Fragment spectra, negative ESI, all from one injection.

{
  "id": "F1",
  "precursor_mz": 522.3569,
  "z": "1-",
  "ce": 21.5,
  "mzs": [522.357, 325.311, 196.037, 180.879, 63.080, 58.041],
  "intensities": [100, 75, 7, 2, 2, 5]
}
Lipid: LPE 21:0 (C26H54NO7P, [M-H]-). Retention 8.2 min.
Fragment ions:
  m/z 196.037 C5H11NO5P-
  m/z 325.311 C21H41O2- loss of C5H12NO5P
  m/z 522.357 precursor

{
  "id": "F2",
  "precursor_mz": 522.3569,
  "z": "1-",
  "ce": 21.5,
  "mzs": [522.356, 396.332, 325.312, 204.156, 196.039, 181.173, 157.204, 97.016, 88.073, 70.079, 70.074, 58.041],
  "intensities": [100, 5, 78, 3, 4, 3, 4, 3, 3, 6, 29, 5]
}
[M-H]- of LPE 21:0, C26H54NO7P (rule-based lipid annotation). Branching and the place of the chain on the backbone are not determined. Retention 8.0 min.
Fragment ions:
  m/z 196.039 C5H11NO5P-
  m/z 325.312 C21H41O2- loss of C5H12NO5P
  m/z 522.356 precursor

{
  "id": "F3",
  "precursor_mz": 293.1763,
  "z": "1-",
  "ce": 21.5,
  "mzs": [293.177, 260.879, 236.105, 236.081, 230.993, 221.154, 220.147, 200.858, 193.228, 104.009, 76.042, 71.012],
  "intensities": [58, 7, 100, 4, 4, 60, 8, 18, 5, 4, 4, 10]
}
Likely formula C17H26O4 ([M-H]-, ion C17H25O4-). Retention 8.1 min.
Chance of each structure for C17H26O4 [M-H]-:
  CC(C)(C)C1=CC(O)(CCC(=O)O)C=C(C(C)(C)C)C1=O, p=0.37
  CCOC(=O)C1=CC(O)(C(C)(C)C)C(=O)C(C(C)(C)C)=C1, p=0.04
  (3,5-ditert-butyl-4-hydroxyphenyl) 3-hydroxypropanoate, CC(C)(C)c1cc(OC(=O)CCO)cc(C(C)(C)C)c1O, p=0.04
  not listed, p=0.55
Fragment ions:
  m/z 221.154 C14H21O2- loss of C3H4O2
  m/z 236.105 C13H16O4-•
  m/z 293.177 precursor

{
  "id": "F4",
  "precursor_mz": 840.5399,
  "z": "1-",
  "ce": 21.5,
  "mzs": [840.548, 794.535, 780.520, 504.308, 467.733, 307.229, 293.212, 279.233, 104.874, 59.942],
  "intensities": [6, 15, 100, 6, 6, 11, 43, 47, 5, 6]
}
Composition C45H79NO11P-; not identified further. Class: Glycerophospholipids. Retention 8.9 min.
Fragment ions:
  m/z 279.233 C18H31O2-
  m/z 293.212 C18H29O3-
  m/z 307.229 C19H31O3-
  m/z 780.520 C43H75NO9P- loss of C2H4O2
  m/z 794.535 C44H77NO9P- loss of CH2O2
  m/z 840.548 precursor

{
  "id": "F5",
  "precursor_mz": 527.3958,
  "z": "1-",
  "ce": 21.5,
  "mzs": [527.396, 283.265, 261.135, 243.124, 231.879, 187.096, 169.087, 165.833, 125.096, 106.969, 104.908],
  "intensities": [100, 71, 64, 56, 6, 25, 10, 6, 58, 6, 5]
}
Composition C30H55O7-; not identified further. Class: Glycerolipids. Retention 8.7 min.
Fragment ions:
  m/z 169.087 C9H13O3-
  m/z 243.124 C12H19O5-
  m/z 261.135 C12H21O6-
  m/z 283.265 C18H35O2-
  m/z 527.396 precursor

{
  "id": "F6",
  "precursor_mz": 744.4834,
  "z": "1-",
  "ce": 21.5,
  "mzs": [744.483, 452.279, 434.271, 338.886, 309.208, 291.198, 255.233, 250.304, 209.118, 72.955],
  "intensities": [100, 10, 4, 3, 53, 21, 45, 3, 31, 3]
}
Likely formula C39H72NO10P ([M-H]-, ion C39H71NO10P-). Class: Glycerophospholipids. Retention 8.8 min.
Fragment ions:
  m/z 209.118 C12H17O3-
  m/z 255.233 C16H31O2-
  m/z 309.208 C18H29O4-
  m/z 452.279 C21H43NO7P-
  m/z 744.483 precursor

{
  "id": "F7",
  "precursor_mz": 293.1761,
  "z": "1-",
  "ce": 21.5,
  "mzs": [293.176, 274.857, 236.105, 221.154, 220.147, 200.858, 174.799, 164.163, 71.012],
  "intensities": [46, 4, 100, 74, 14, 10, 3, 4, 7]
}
Likely formula C17H26O4 ([M-H]-, ion C17H25O4-). Retention 8.8 min.
Chance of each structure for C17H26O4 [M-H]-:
  CC(C)(C)C1=CC(O)(CCC(=O)O)C=C(C(C)(C)C)C1=O, p=0.37
  CCOC(=O)C1=CC(O)(C(C)(C)C)C(=O)C(C(C)(C)C)=C1, p=0.04
  (3,5-ditert-butyl-4-hydroxyphenyl) 3-hydroxypropanoate, CC(C)(C)c1cc(OC(=O)CCO)cc(C(C)(C)C)c1O, p=0.04
  not listed, p=0.55
Fragment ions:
  m/z 220.147 C14H20O2-•
  m/z 221.154 C14H21O2- loss of C3H4O2
  m/z 236.105 C13H16O4-•
  m/z 293.176 precursor

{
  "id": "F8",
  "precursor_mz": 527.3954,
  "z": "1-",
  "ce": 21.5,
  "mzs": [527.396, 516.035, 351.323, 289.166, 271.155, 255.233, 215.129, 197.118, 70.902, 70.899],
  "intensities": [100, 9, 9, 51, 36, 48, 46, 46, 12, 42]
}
Composition C30H55O7-; not identified further. Class: Glycerolipids. Retention 8.4 min.
Fragment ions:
  m/z 197.118 C11H17O3-
  m/z 215.129 C11H19O4-
  m/z 255.233 C16H31O2-
  m/z 271.155 C14H23O5-
  m/z 289.166 C14H25O6-
  m/z 527.396 precursor

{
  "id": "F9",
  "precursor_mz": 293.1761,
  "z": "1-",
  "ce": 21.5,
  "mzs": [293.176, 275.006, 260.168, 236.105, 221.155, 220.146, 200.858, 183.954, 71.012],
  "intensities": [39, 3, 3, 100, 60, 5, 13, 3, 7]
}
Likely formula C17H26O4 ([M-H]-, ion C17H25O4-). Retention 7.5 min.
Chance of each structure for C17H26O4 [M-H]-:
  CC(C)(C)C1=CC(O)(CCC(=O)O)C=C(C(C)(C)C)C1=O, p=0.37
  CCOC(=O)C1=CC(O)(C(C)(C)C)C(=O)C(C(C)(C)C)=C1, p=0.04
  (3,5-ditert-butyl-4-hydroxyphenyl) 3-hydroxypropanoate, CC(C)(C)c1cc(OC(=O)CCO)cc(C(C)(C)C)c1O, p=0.04
  not listed, p=0.55
Fragment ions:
  m/z 221.155 C14H21O2- loss of C3H4O2
  m/z 236.105 C13H16O4-•
  m/z 293.176 precursor

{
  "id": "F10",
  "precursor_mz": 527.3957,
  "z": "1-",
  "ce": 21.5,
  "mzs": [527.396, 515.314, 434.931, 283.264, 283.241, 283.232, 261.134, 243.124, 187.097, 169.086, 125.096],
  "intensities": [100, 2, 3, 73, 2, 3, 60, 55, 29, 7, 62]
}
Composition C30H55O7-; not identified further. Class: Glycerolipids. Retention 8.8 min.
Fragment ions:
  m/z 169.086 C9H13O3-
  m/z 243.124 C12H19O5-
  m/z 261.134 C12H21O6-
  m/z 283.264 C18H35O2-
  m/z 527.396 precursor

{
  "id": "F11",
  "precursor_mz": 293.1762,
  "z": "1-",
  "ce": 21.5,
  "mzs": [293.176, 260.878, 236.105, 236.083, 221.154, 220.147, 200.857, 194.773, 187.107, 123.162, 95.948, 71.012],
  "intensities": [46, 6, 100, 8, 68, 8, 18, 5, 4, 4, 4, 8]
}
Likely formula C17H26O4 ([M-H]-, ion C17H25O4-). Retention 9.3 min.
Chance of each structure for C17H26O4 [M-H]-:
  CC(C)(C)C1=CC(O)(CCC(=O)O)C=C(C(C)(C)C)C1=O, p=0.36
  CCOC(=O)C1=CC(O)(C(C)(C)C)C(=O)C(C(C)(C)C)=C1, p=0.04
  (3,5-ditert-butyl-4-hydroxyphenyl) 3-hydroxypropanoate, CC(C)(C)c1cc(OC(=O)CCO)cc(C(C)(C)C)c1O, p=0.04
  not listed, p=0.56
Fragment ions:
  m/z 221.154 C14H21O2- loss of C3H4O2
  m/z 236.105 C13H16O4-•
  m/z 293.176 precursor

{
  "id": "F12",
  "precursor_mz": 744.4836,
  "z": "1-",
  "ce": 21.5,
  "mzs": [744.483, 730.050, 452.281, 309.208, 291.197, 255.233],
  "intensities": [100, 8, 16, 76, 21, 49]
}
Composition C39H71NO10P-; not identified further. Class: Glycerophospholipids. Retention 8.4 min.
Fragment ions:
  m/z 255.233 C16H31O2-
  m/z 291.197 C18H27O3-
  m/z 309.208 C18H29O4-
  m/z 744.483 precursor

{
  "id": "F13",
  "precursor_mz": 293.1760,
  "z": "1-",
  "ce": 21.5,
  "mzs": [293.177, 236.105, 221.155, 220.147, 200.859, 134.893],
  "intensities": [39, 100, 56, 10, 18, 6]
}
Likely formula C17H26O4 ([M-H]-, ion C17H25O4-). Retention 7.3 min.
Chance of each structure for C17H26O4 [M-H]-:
  CC(C)(C)C1=CC(O)(CCC(=O)O)C=C(C(C)(C)C)C1=O, p=0.36
  CCOC(=O)C1=CC(O)(C(C)(C)C)C(=O)C(C(C)(C)C)=C1, p=0.04
  (3,5-ditert-butyl-4-hydroxyphenyl) 3-hydroxypropanoate, CC(C)(C)c1cc(OC(=O)CCO)cc(C(C)(C)C)c1O, p=0.04
  not listed, p=0.56
Fragment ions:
  m/z 220.147 C14H20O2-•
  m/z 221.155 C14H21O2- loss of C3H4O2
  m/z 236.105 C13H16O4-•
  m/z 293.177 precursor

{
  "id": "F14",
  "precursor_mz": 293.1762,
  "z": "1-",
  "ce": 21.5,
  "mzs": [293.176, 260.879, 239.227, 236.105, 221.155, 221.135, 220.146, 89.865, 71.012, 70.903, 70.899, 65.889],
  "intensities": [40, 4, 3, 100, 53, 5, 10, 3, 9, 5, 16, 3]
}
Likely formula C17H26O4 ([M-H]-, ion C17H25O4-). Retention 9.0 min.
Chance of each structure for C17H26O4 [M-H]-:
  CC(C)(C)C1=CC(O)(CCC(=O)O)C=C(C(C)(C)C)C1=O, p=0.37
  CCOC(=O)C1=CC(O)(C(C)(C)C)C(=O)C(C(C)(C)C)=C1, p=0.04
  (3,5-ditert-butyl-4-hydroxyphenyl) 3-hydroxypropanoate, CC(C)(C)c1cc(OC(=O)CCO)cc(C(C)(C)C)c1O, p=0.04
  not listed, p=0.55
Fragment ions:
  m/z 221.135 C17H17- loss of H8O4
  m/z 221.155 C14H21O2- loss of C3H4O2
  m/z 236.105 C13H16O4-•
  m/z 293.176 precursor

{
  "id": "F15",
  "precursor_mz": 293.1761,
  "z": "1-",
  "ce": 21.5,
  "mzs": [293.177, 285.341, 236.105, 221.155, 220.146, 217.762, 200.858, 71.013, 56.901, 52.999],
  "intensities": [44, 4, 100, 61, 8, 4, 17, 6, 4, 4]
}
Likely formula C17H26O4 ([M-H]-, ion C17H25O4-). Retention 7.9 min.
Chance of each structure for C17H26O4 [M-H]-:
  CC(C)(C)C1=CC(O)(CCC(=O)O)C=C(C(C)(C)C)C1=O, p=0.36
  CCOC(=O)C1=CC(O)(C(C)(C)C)C(=O)C(C(C)(C)C)=C1, p=0.04
  (3,5-ditert-butyl-4-hydroxyphenyl) 3-hydroxypropanoate, CC(C)(C)c1cc(OC(=O)CCO)cc(C(C)(C)C)c1O, p=0.04
  not listed, p=0.56
Fragment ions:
  m/z 221.155 C14H21O2- loss of C3H4O2
  m/z 236.105 C13H16O4-•
  m/z 293.177 precursor

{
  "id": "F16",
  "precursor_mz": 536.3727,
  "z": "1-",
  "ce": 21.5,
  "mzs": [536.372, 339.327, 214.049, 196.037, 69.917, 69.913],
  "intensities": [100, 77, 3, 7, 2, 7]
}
Fragments are those of a lysophosphatidylethanolamine. Mass fits LPE 22:0, C27H56NO7P, as [M-H]-. Retention 9.2 min.
Fragment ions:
  m/z 196.037 C5H11NO5P-
  m/z 214.049 C5H13NO6P-
  m/z 339.327 C22H43O2- loss of C5H12NO5P
  m/z 536.372 precursor

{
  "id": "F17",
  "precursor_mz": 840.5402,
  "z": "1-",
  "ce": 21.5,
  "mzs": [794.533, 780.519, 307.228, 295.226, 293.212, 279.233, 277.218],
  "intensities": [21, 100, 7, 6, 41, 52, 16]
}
Composition C45H79NO11P-; not identified further. Class: Glycerophospholipids. Retention 8.4 min.
Fragment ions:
  m/z 277.218 C18H29O2-
  m/z 279.233 C18H31O2-
  m/z 293.212 C18H29O3-
  m/z 307.228 C19H31O3-
  m/z 780.519 C43H75NO9P- loss of C2H4O2
  m/z 794.533 C44H77NO9P- loss of CH2O2

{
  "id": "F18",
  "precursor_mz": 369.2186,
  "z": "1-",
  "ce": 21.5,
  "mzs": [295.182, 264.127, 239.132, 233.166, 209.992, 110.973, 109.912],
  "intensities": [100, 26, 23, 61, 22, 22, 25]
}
Ion formula probably C22H29N2O3-. Retention 7.1 min.
Fragment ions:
  m/z 233.166 C14H21N2O- loss of C8H8O2
  m/z 239.132 C16H17NO-•
  m/z 264.127 C17H16N2O-•
  m/z 295.182 C19H23N2O- loss of C3H6O2

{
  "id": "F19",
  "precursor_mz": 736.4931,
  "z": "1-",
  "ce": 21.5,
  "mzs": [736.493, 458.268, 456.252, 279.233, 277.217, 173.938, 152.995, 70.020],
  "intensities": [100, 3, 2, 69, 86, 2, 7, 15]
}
Likely formula C41H72NO8P ([M-H]-, ion C41H71NO8P-). Class: Glycerophospholipids. Retention 9.2 min.
Fragment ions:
  m/z 277.217 C18H29O2-
  m/z 279.233 C18H31O2-
  m/z 736.493 precursor

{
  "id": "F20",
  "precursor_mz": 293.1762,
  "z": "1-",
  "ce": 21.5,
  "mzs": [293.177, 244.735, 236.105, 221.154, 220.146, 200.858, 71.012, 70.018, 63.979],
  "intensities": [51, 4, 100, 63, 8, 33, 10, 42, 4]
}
Likely formula C17H26O4 ([M-H]-, ion C17H25O4-). Retention 7.2 min.
Chance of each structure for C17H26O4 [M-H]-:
  CC(C)(C)C1=CC(O)(CCC(=O)O)C=C(C(C)(C)C)C1=O, p=0.35
  CCOC(=O)C1=CC(O)(C(C)(C)C)C(=O)C(C(C)(C)C)=C1, p=0.04
  (3,5-ditert-butyl-4-hydroxyphenyl) 3-hydroxypropanoate, CC(C)(C)c1cc(OC(=O)CCO)cc(C(C)(C)C)c1O, p=0.04
  not listed, p=0.57
Fragment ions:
  m/z 221.154 C14H21O2- loss of C3H4O2
  m/z 236.105 C13H16O4-•
  m/z 293.177 precursor

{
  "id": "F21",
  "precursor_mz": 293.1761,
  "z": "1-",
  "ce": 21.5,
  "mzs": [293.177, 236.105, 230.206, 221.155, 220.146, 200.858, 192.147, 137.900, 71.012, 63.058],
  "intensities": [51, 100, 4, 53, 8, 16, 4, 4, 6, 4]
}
Likely formula C17H26O4 ([M-H]-, ion C17H25O4-). Retention 8.3 min.
Chance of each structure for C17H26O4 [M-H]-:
  CC(C)(C)C1=CC(O)(CCC(=O)O)C=C(C(C)(C)C)C1=O, p=0.36
  CCOC(=O)C1=CC(O)(C(C)(C)C)C(=O)C(C(C)(C)C)=C1, p=0.04
  (3,5-ditert-butyl-4-hydroxyphenyl) 3-hydroxypropanoate, CC(C)(C)c1cc(OC(=O)CCO)cc(C(C)(C)C)c1O, p=0.04
  not listed, p=0.56
Fragment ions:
  m/z 221.155 C14H21O2- loss of C3H4O2
  m/z 236.105 C13H16O4-•
  m/z 293.177 precursor

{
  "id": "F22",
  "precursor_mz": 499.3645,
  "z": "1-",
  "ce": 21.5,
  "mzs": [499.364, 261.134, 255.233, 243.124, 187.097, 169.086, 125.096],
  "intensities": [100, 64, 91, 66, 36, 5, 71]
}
Composition C28H51O7-; not identified further. Class: Glycerolipids. Retention 7.1 min.
Fragment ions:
  m/z 169.086 C9H13O3-
  m/z 187.097 C9H15O4-
  m/z 243.124 C12H19O5-
  m/z 255.233 C16H31O2-
  m/z 261.134 C12H21O6-
  m/z 499.364 precursor

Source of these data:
Source: Solanum lycopersicum
Instrument: Thermo Q Exactive Plus Orbitrap
Preparation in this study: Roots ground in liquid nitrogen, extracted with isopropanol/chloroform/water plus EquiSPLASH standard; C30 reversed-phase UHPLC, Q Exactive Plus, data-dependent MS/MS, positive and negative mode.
Treatment: control (no waterlogging)
Material: roots
Method: C30 reversed phase, negative mode
Strain: Moneymaker
Extract: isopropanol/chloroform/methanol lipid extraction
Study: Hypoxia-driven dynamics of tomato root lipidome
